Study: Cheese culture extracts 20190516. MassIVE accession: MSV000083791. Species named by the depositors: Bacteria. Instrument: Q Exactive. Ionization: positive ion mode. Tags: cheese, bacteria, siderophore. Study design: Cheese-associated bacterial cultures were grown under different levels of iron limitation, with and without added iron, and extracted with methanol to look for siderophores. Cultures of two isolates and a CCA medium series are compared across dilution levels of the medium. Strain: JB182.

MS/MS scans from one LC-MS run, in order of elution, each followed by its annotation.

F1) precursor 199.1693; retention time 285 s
very strong [>50%] at m/z 69.0703 [C5H9+ (loss of C7H14O2)] 81.0702 [C6H9+ (loss of C6H14O2)] 83.0858 [C6H11+ (loss of C6H12O2)] 97.1013 [C7H13+ (loss of C5H10O2)] 107.0857 [C8H11+ (loss of C4H12O2)] 139.0755 163.1484 [C12H19+ (loss of 2 H2O)].
strong [15-50%] at m/z 55.0548 [C4H7+ (loss of C8H16O2)] 57.0705 [C4H9+ (loss of C8H14O2)] 85.0650 [C5H9O+ (loss of C7H14O)] 95.0857 [C7H11+ (loss of C5H12O2)] 111.0807 [C7H11O+ (loss of C5H12O)] 121.1014 [C9H13+ (loss of C3H10O2)] 181.1591 [C12H21O+ (loss of H2O)].
Interpretation: [M+H-H2O]+, C12H24O3, O=C(O)CCCCCCCCCCCO, 12-Hydroxy lauric acid [level 2] Lipid shorthand: FA 12:0;O. The spectrum does not place double bonds or branches.

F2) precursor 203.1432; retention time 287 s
very strong [>50%] at m/z 203.1434 [C14H19O+ precursor].
strong [15-50%] at m/z 133.1013 [C10H13+ (loss of C4H6O)] 147.0806 [C10H11O+ (loss of C4H8)] 159.1171 [C12H15+ (loss of C2H4O)].
medium [4-15%] at m/z 91.0544 [C7H7+ (loss of C7H12O)] 105.0700 [C8H9+ (loss of C6H10O)] 117.0700 [C9H9+ (loss of C5H10O)] 119.0857 [C9H11+ (loss of C5H8O)] 129.0701 [C10H9+ (loss of C4H10O)] 143.0857 [C11H11+ (loss of C3H8O)] 147.1170 [C11H15+ (loss of C3H4O)] 161.0963 [C11H13O+ (loss of C3H6)] 161.1327 [C12H17+ (loss of C2H2O)] 185.1328 [C14H17+ (loss of H2O)].
Interpretation: The ion is C14H19O+.

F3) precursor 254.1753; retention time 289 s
very strong [>50%] at m/z 86.0966 [C5H12N+ (loss of C9H12O3)] 132.1020 [C6H14NO2+ (loss of C8H10O)].
strong [15-50%] at m/z 95.0856 [C7H11+ (loss of C7H13NO3)] 208.1698 [C13H22NO+ (loss of CH2O2)].
medium [4-15%] at m/z 67.0546 [C5H7+ (loss of C9H17NO3)] 81.0701 [C6H9+ (loss of C8H15NO3)] 152.1071 [C9H14NO+ (loss of C5H10O2)] 198.1853 [C12H24NO+ (loss of C2O2)] 254.1755 [C14H24NO3+ precursor].
Interpretation: The ion is C14H24NO3+. Class: Carboxylic acids and derivatives.

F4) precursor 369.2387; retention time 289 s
very strong [>50%] at m/z 130.0501 [C5H8NO3+].
strong [15-50%] at m/z 84.0446 [C4H6NO+] 113.0599 [C6H9O2+] 129.0660 [C5H9N2O2+] 147.0766 [C5H11N2O3+] 205.1590 [C14H21O+ (loss of C5H12N2O4)].
medium [4-15%] at m/z 69.0703 [C5H9+] 81.0702 [C6H9+] 93.0700 [C7H9+] 101.0712 [C4H9N2O+] 121.1014 [C9H13+] 163.1483 [C12H19+] 187.1484 [C14H19+ (loss of C5H14N2O5)] 223.1699 [C14H23O2+ (loss of C5H10N2O3)].
Interpretation: The ion is C19H33N2O5+.

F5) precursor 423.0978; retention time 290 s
very strong [>50%] at m/z 233.0714 [C15H9N2O+ (loss of C10H6O4)].
strong [15-50%] at m/z 377.0926 [C24H13N2O3+ (loss of CH2O2)] 405.0879 [C25H13N2O4+ (loss of H2O)].
medium [4-15%] at m/z 129.0660 130.0501 137.0599 147.0766 277.1804 295.1912 356.2308.
weak [<4%] at m/z 84.0445 338.2203.
Interpretation: Level 4: C25H14N2O5 | [M+H]+.

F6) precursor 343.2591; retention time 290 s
very strong [>50%] at m/z 126.0915 [C7H12NO+].
strong [15-50%] at m/z 84.0810 [C5H10N+] 189.1236 [C8H17N2O3+ (loss of C10H18O)].
medium [4-15%] at m/z 143.1181 [C7H15N2O+].
Interpretation: The ion is C18H35N2O4+.

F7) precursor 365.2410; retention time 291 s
very strong [>50%] at m/z 365.2416 [C18H34N2NaO4+ precursor].
strong [15-50%] at m/z 165.1000 [C7H14N2NaO+] 166.0840 [C7H13NNaO2+ (loss of C11H21NO2)] 211.1055 [C8H16N2NaO3+ (loss of C10H18O)].
weak [<4%] at m/z 150.0890 280.1594 347.2310 [C18H32N2NaO3+ (loss of H2O)].
Interpretation: Likely formula C18H34N2O4 ([M+Na]+, ion C18H34N2NaO4+). Class: Carboxylic acids and derivatives.
Chance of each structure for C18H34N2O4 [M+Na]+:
  CCCCCCCCCC(=O)NC(CCCCNC(C)=O)C(=O)O (in silico): 0.23
  none of these: 0.77

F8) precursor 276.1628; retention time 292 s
very strong [>50%] at m/z 104.0529 [C4H10NS+ (loss of C9H16O3)] 150.0585 [C5H12NO2S+ from *NC(CCSC)C(=O)O].
strong [15-50%] at m/z 56.0500 [C3H6N+] 57.0704 [C4H9+ from *CCCC] 133.0319 [C5H9O2S+ from *C(CCSC)C(=O)O] 228.1597 [C12H22NO3+ (loss of CH4S)].
medium [4-15%] at m/z 61.0111 [C2H5S+] 102.0551 [C4H8NO2+ (loss of C9H18OS)] 127.1119 [C8H15O+ from *C(=O)CCCCCCC] 182.1541 [C11H20NO+ (loss of C2H6O2S)].
weak [<4%] at m/z 109.1013 [C8H13+ (loss of C5H13NO3S)].
Interpretation: Putatively Met-C8:0 (C13H25NO3S, [M+H]+): CCCCCCCC(=O)NC(CCSC)C(=O)O Isomers are not excluded.

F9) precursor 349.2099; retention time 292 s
very strong [>50%] at m/z 349.2102 [C17H30N2NaO4+ precursor].
strong [15-50%] at m/z 169.0585 [C5H10N2NaO3+ (loss of C12H20O)].
medium [4-15%] at m/z 151.0480 [C5H8N2NaO2+ (loss of C12H22O2)] 152.0320 [C5H7NNaO3+ (loss of C12H23NO)] 298.1314 332.1836 [C17H27NNaO4+ (loss of NH3)].
weak [<4%] at m/z 123.0530 [C4H8N2NaO+] 124.0369 [C4H7NNaO2+] 257.1183 258.1235 268.1209 287.1293 289.1252 310.1311.
Interpretation: Likely formula C17H30N2O4 ([M+Na]+, ion C17H30N2NaO4+). Class: Carboxylic acids and derivatives.

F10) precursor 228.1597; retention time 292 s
very strong [>50%] at m/z 228.1597 [C12H22NO3+ precursor].
strong [15-50%] at m/z 182.1542 [C11H20NO+ (loss of CH2O2)].
medium [4-15%] at m/z 57.0704 [C4H9+ (loss of C8H13NO3)] 74.0604 [C3H8NO+ (loss of C9H14O2)] 127.1118 [C8H15O+ (loss of C4H7NO2)] 152.1436 [C10H18N+ (loss of C2H4O3)].
weak [<4%] at m/z 109.1012 [C8H13+ (loss of C4H9NO3)].
Interpretation: The ion is C12H22NO3+.

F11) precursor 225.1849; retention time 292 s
very strong [>50%] at m/z 81.0701 [C6H9+ (loss of C8H16O2)] 95.0856 [C7H11+ (loss of C7H14O2)] 197.1902 [C13H25O+ (loss of CO)].
strong [15-50%] at m/z 67.0547 [C5H7+ (loss of C9H18O2)] 69.0703 [C5H9+ (loss of C9H16O2)] 71.0495 [C4H7O+ (loss of C10H18O)] 71.0859 [C5H11+ (loss of C9H14O2)] 83.0858 [C6H11+ (loss of C8H14O2)] 97.1013 [C7H13+ (loss of C7H12O2)] 107.0857 [C8H11+ (loss of C6H14O2)] 109.1013 [C8H13+ (loss of C6H12O2)] 123.1169 [C9H15+ (loss of C5H10O2)] 133.1013 189.1645 [C14H21+ (loss of 2 H2O)].
Interpretation: The ion is C14H25O2+.

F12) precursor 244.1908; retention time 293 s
very strong [>50%] at m/z 72.0811 [C4H10N+ (loss of C9H16O3)] 118.0863 [C5H12NO2+ (loss of C8H14O)].
strong [15-50%] at m/z 57.0704 [C4H9+ (loss of C9H17NO3)].
medium [4-15%] at m/z 127.1118 [C8H15O+ (loss of C5H11NO2)] 198.1853 [C12H24NO+ (loss of CH2O2)].
weak [<4%] at m/z 109.1013.
Interpretation: The ion is C13H26NO3+. Class: Carboxylic acids and derivatives.

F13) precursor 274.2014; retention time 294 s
very strong [>50%] at m/z 120.0657 [C4H10NO3+ (loss of C10H18O)].
strong [15-50%] at m/z 74.0604 [C3H8NO+] 102.0551 [C4H8NO2+ (loss of C10H20O2)].
medium [4-15%] at m/z 56.0500 [C3H6N+] 57.0704 [C4H9+] 71.0859 [C5H11+] 81.0702 [C6H9+ (loss of C8H19NO4)] 85.1013 [C6H13+ (loss of C8H15NO4)] 95.0857 [C7H11+ (loss of C7H17NO4)] 155.1433 [C10H19O+ (loss of C4H9NO3)].
Interpretation: Likely formula C14H27NO4 ([M+H]+, ion C14H28NO4+).
Chance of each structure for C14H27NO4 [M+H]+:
  Thr-C10:0, CCCCCCCCCC(=O)NC(C(=O)O)C(C)O (in silico): 0.11
  none of these: 0.89

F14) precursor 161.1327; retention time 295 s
very strong [>50%] at m/z 119.0857 [C9H11+ (loss of C3H6)] 161.1327 [C12H17+ precursor].
strong [15-50%] at m/z 91.0544 [C7H7+ (loss of C5H10)] 105.0701 [C8H9+ (loss of C4H8)] 133.1013 [C10H13+ (loss of C2H4)].
medium [4-15%] at m/z 67.0547 [C5H7+ (loss of C7H10)] 69.0703 [C5H9+ (loss of C7H8)] 79.0545 [C6H7+ (loss of C6H10)] 81.0701 [C6H9+ (loss of C6H8)] 93.0700 [C7H9+ (loss of C5H8)] 95.0857 [C7H11+ (loss of C5H6)].
weak [<4%] at m/z 55.0548 [C4H7+ (loss of C8H10)] 107.0857 [C8H11+ (loss of C4H6)] 117.0700 [C9H9+ (loss of C3H8)].
Interpretation: The ion is C12H17+.

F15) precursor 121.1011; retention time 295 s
very strong [>50%] at m/z 93.0700 [C7H9+ (loss of C2H4)] 121.1013 [C9H13+ precursor].
strong [15-50%] at m/z 79.0545 [C6H7+ (loss of C3H6)].
medium [4-15%] at m/z 55.0548 [C4H7+ (loss of C5H6)] 67.0546 [C5H7+ (loss of C4H6)] 91.0543 [C7H7+ (loss of C2H6)] 95.0492 105.0700 [C8H9+ (loss of CH4)].
Interpretation: The ion is C9H13+.

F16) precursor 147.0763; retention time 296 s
very strong [>50%] at m/z 84.0446 [C4H6NO+ (loss of CH5NO2)] 130.0501 [C5H8NO3+ (loss of NH3)].
medium [4-15%] at m/z 101.0711 [C4H9N2O+ (loss of CH2O2)] 119.0494 147.0765 [C5H11N2O3+ precursor].
weak [<4%] at m/z 91.0544 102.0551.
Interpretation: The ion is C5H11N2O3+. May be an in-source fragment.

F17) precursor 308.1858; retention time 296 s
very strong [>50%] at m/z 130.0501 [C5H8NO3+ (loss of C12H18O)].
strong [15-50%] at m/z 84.0446 [C4H6NO+] 95.0857 [C7H11+] 161.1327 [C12H17+ (loss of C5H9NO4)] 179.1433 [C12H19O+ (loss of C5H7NO3)].
medium [4-15%] at m/z 67.0547 [C5H7+] 81.0702 [C6H9+] 93.0701 [C7H9+] 102.0551 [C4H8NO2+] 105.0700 [C8H9+] 107.0857 [C8H11+] 119.0857 [C9H11+ (loss of C8H15NO4)] 267.1765 290.2119.
Interpretation: The ion is C17H26NO4+. Class: Carboxylic acids and derivatives.

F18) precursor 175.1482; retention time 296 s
very strong [>50%] at m/z 175.1484 [C13H19+ precursor].
strong [15-50%] at m/z 91.0544 [C7H7+ (loss of C6H12)] 105.0701 [C8H9+ (loss of C5H10)] 119.0857 [C9H11+ (loss of C4H8)] 133.1013 [C10H13+ (loss of C3H6)] 147.1170 [C11H15+ (loss of C2H4)].
medium [4-15%] at m/z 67.0547 [C5H7+ (loss of C8H12)] 79.0545 [C6H7+ (loss of C7H12)] 81.0701 [C6H9+ (loss of C7H10)] 93.0701 [C7H9+ (loss of C6H10)] 95.0857 [C7H11+ (loss of C6H8)] 107.0857 [C8H11+ (loss of C5H8)] 109.1013 [C8H13+ (loss of C5H6)].
weak [<4%] at m/z 55.0549 [C4H7+ (loss of C9H12)].
Interpretation: The ion is C13H19+.

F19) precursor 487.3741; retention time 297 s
very strong [>50%] at m/z 72.0812 [C4H10N+] 118.0864 [C5H12NO2+].
strong [15-50%] at m/z 57.0705 [C4H9+] 244.1914 [C13H26NO3+].
medium [4-15%] at m/z 55.0548 [C4H7+] 70.0656 [C4H8N+] 84.0814 [C5H10N+] 102.0914 [C5H12NO+] 127.1122 [C8H15O+] 198.1862 [C12H24NO+] 279.1244.
Interpretation: The ion is C26H51N2O6+. Class: Carboxylic acids and derivatives.
Chance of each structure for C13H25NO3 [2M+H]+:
  Val-C8:0, CCCCCCCC(=O)NC(C(=O)O)C(C)C: 0.29
  2-(octanoylamino)pentanoic acid, CCCCCCCC(=O)NC(CCC)C(=O)O: 0.28
  none of these: 0.43

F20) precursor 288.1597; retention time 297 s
very strong [>50%] at m/z 120.0809 [C8H10N+ (loss of C9H12O3)] 166.0864 [C9H12NO2+ (loss of C8H10O)].
strong [15-50%] at m/z 72.0811 [C4H10N+] 95.0856 [C7H11+ (loss of C10H11NO3)] 118.0863 [C5H12NO2+ (loss of C12H10O)] 136.0758 [C8H10NO+ (loss of C9H12O2)] 242.1543 [C16H20NO+ (loss of CH2O2)].
medium [4-15%] at m/z 67.0546 [C5H7+] 69.0702 [C5H9+] 81.0701 [C6H9+] 107.0492 [C7H7O+ (loss of C10H15NO2)] 242.2106 270.2067 288.1576 [C17H22NO3+ precursor].
Interpretation: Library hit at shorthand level: FA 8:2 amide of phenylalanine | C17H21NO3 | [M+H]+.

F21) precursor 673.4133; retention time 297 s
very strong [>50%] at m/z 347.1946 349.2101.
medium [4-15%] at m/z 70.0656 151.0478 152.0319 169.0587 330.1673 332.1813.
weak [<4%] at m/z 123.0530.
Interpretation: Not annotated.

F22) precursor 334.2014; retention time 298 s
very strong [>50%] at m/z 136.0759 [C8H10NO+ (loss of C11H18O3)] 165.0549 [C9H9O3+ (loss of C10H19NO)] 182.0814 [C9H12NO3+ (loss of C10H16O)].
medium [4-15%] at m/z 69.0703 [C5H9+] 93.0700 [C7H9+] 107.0856 [C8H11+] 119.0492 [C8H7O+] 123.0441 [C7H7O2+] 135.1169 [C10H15+ (loss of C9H13NO4)] 147.0442 [C9H7O2+ (loss of C10H21NO2)] 334.2023 [C19H28NO4+ precursor].
weak [<4%] at m/z 67.0546 288.1962.
Interpretation: Likely formula C19H27NO4 ([M+H]+, ion C19H28NO4+).

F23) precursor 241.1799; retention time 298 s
very strong [>50%] at m/z 57.0704 [C4H9+ (loss of C10H16O3)] 127.1119 [C8H15O+ (loss of C6H10O2)].
strong [15-50%] at m/z 79.0545 [C6H7+ (loss of C8H18O3)] 109.1013 [C8H13+ (loss of C6H12O3)] 121.1013 [C9H13+ (loss of C5H12O3)] 177.1640 [C13H21+ (loss of CH2O2 + H2O)] 195.1746 [C13H23O+ (loss of CH2O2)] 223.1696 [C14H23O2+ (loss of H2O)] 241.1796 [C14H25O3+ precursor].
medium [4-15%] at m/z 67.0546 [C5H7+ (loss of C9H18O3)] 81.0702 [C6H9+ (loss of C8H16O3)] 93.0700 [C7H9+ (loss of C7H16O3)] 95.0857 [C7H11+ (loss of C7H14O3)] 107.0857 [C8H11+ (loss of C6H14O3)].
Interpretation: The ion is C14H25O3+.

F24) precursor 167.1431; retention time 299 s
very strong [>50%] at m/z 149.1327 [C11H17+ (loss of H2O)] 167.1432 [C11H19O+ precursor].
strong [15-50%] at m/z 55.0548 [C4H7+ (loss of C7H12O)] 69.0703 [C5H9+ (loss of C6H10O)] 79.0545 [C6H7+ (loss of C5H12O)] 81.0701 [C6H9+ (loss of C5H10O)] 83.0857 [C6H11+ (loss of C5H8O)] 93.0700 [C7H9+ (loss of C4H10O)] 95.0856 [C7H11+ (loss of C4H8O)] 107.0856 [C8H11+ (loss of C3H8O)] 109.1013 [C8H13+ (loss of C3H6O)] 111.0805 [C7H11O+ (loss of C4H8)] 121.1013 [C9H13+ (loss of C2H6O)] 149.0963.
Interpretation: The ion is C11H19O+.

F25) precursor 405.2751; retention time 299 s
very strong [>50%] at m/z 129.0660 [C5H9N2O2+] 130.0500 [C5H8NO3+] 147.0766 [C5H11N2O3+].
strong [15-50%] at m/z 83.0606 [C4H7N2+] 84.0446 [C4H6NO+] 101.0711 [C4H9N2O+] 161.1327 [C12H17+] 175.1483 [C13H19+] 241.1955 [C18H25+ (loss of C5H12N2O4)] 259.2060 [C18H27O+ (loss of C5H10N2O3)] 405.2757 [C23H37N2O4+ precursor].
medium [4-15%] at m/z 133.1014 [C10H13+] 147.1168 [C11H15+] 388.2490.
Interpretation: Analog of FA 20:4 amide of glutamine; mass difference -28.0313, -C2H4. So [M+H]+ of C23H36N2O4. Likely change: C2H4 fewer (chain two carbons shorter). The scaffold is a hypothesis.

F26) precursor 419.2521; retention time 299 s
very strong [>50%] at m/z 419.2521 [C21H36N2NaO5+ precursor].
strong [15-50%] at m/z 151.0480 [C5H8N2NaO2+] 272.1989 [C16H27NNaO+ (loss of C5H9NO4)].
medium [4-15%] at m/z 152.0320 [C5H7NNaO3+] 169.0586 [C5H10N2NaO3+] 291.1932 [C16H28NaO3+ (loss of C5H8N2O2)] 374.2304 [C20H33NNaO4+ (loss of CH3NO)] 402.2260 [C21H33NNaO5+ (loss of NH3)].
weak [<4%] at m/z 70.0654 123.0530 [C4H8N2NaO+] 124.0370 [C4H7NNaO2+] 273.1807 [C13H25N2O4+ (loss of C8H11NaO)] 291.2235 358.2340.
Interpretation: Likely formula C21H36N2O5 ([M+Na]+, ion C21H36N2NaO5+). Class: Carboxylic acids and derivatives.

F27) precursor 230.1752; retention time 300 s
very strong [>50%] at m/z 76.0396 [C2H6NO2+ (loss of C10H18O)].
strong [15-50%] at m/z 57.0704 [C4H9+ from *CCCC] 71.0859 [C5H11+ from *CCCCC] 85.1014 [C6H13+ from *CCCCCC] 95.0856 [C7H11+ (loss of C5H13NO3)] 155.1433 [C10H19O+ from *C(=O)CCCCCCCCC].
medium [4-15%] at m/z 70.0655 81.0702 [C6H9+ (loss of C6H15NO3)] 86.0966.
weak [<4%] at m/z 67.0546 [C5H7+ (loss of C7H17NO3)] 104.0528 132.1019 137.1329 [C10H17+ (loss of C2H7NO3)].
Interpretation: Gly-C10:0, C12H23NO3, [M+H]+, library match (level 2). SMILES CCCCCCCCCC(=O)NCC(=O)O

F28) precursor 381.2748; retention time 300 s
very strong [>50%] at m/z 130.0500 [C5H8NO3+].
strong [15-50%] at m/z 83.0606 [C4H7N2+] 84.0446 [C4H6NO+] 129.0660 [C5H9N2O2+] 147.0766 [C5H11N2O3+].
medium [4-15%] at m/z 67.0547 [C5H7+] 81.0701 [C6H9+] 95.0857 [C7H11+] 101.0711 [C4H9N2O+] 102.0551 [C4H8NO2+] 109.1013 [C8H13+] 121.1014 [C9H13+] 217.1955 [C16H25+ (loss of C5H12N2O4)] 235.2061 [C16H27O+ (loss of C5H10N2O3)].
Interpretation: The ion is C21H37N2O4+.

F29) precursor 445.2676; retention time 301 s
very strong [>50%] at m/z 427.2574 [C23H36N2NaO4+ (loss of H2O)] 445.2682 [C23H38N2NaO5+ precursor].
strong [15-50%] at m/z 151.0480 [C5H8N2NaO2+] 152.0320 [C5H7NNaO3+] 169.0587 [C5H10N2NaO3+].
medium [4-15%] at m/z 123.0530 [C4H8N2NaO+] 410.2303.
weak [<4%] at m/z 84.0445 130.0500 382.2361.
Interpretation: Likely formula C23H38N2O5 ([M+Na]+, ion C23H38N2NaO5+). Class: Carboxylic acids and derivatives.

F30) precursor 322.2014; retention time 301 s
very strong [>50%] at m/z 136.0759 [C8H10NO+ (loss of C10H18O3)] 165.0549 [C9H9O3+ (loss of C9H19NO)] 182.0815 [C9H12NO3+ (loss of C9H16O)].
strong [15-50%] at m/z 281.1436.
medium [4-15%] at m/z 57.0705 [C4H9+] 71.0859 [C5H11+] 72.0811 81.0705 [C6H9+] 91.0542 [C7H7+] 118.0870 121.1017 123.0446 [C7H7O2+ (loss of C11H21NO2)] 299.1525 322.2044 [C18H28NO4+ precursor].
Interpretation: Formula C18H27NO4, ion [M+H]+. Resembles Tyr-C9:0 (CCCCCCCCC(=O)NC(Cc1ccc(O)cc1)C(=O)O) but not peak for peak; possibly an isomer.
